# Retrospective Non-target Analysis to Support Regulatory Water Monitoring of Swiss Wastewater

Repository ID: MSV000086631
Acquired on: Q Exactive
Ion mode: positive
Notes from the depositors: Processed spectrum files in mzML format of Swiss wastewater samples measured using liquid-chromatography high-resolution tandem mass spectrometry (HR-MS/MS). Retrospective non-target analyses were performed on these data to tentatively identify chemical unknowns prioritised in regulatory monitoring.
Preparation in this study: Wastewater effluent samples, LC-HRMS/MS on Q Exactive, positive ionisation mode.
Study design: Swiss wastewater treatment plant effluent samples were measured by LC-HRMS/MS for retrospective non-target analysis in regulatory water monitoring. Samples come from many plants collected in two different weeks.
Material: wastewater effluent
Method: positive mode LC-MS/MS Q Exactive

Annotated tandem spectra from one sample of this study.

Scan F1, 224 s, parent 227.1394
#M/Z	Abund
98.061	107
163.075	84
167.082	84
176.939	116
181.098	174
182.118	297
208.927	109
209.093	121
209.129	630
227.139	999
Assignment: Fragment formulas: 209.129 C11H17N2O2+, 182.118 C10H16NO2+, 181.098 C9H13N2O2+, 98.061 C5H8NO+. Ion C11H19N2O3+, likely [M+H]+ of C11H18N2O3; structure open.
Chance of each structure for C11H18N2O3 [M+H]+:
Amobarbital, CCC1(CCC(C)C)C(=O)N=C(O)NC1=O 0.16
pentobarbital, CCCC(C)C1(CC)C(=O)NC(=O)NC1=O 0.05
O=C(O)CCCCC1CCC2NC(=O)NC12 0.05
not listed 0.74

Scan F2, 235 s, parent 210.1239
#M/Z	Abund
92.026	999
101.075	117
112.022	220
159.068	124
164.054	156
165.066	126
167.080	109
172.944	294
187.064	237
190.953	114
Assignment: Unassigned.

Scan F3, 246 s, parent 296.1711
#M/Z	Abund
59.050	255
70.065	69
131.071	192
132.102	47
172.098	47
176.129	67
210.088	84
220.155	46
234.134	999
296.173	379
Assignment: Ion C12H26NO7+, likely [M+H]+ of C12H25NO7; structure open. Class: Carboxylic acids and derivatives.
Chance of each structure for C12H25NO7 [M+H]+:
O=C(O)COCCN(CCOCCO)CCOCCO (in silico) 0.17
not listed 0.83

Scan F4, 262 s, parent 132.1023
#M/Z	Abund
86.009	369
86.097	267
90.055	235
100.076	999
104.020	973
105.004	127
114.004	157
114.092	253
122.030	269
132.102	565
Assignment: Main product ions: 114.092 C6H12NO+, 100.076 C5H10NO+, 90.055 C3H8NO2+, 86.097 C5H12N+. Ion C6H14NO2+, likely [M+H]+ of C6H13NO2; structure open.

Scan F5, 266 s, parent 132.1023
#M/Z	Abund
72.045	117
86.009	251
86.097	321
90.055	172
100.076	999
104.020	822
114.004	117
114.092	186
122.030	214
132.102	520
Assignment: Assigned ions: 114.092 C6H12NO+, 100.076 C5H10NO+, 90.055 C3H8NO2+, 86.097 C5H12N+. Ion C6H14NO2+, likely [M+H]+ of C6H13NO2; structure open.
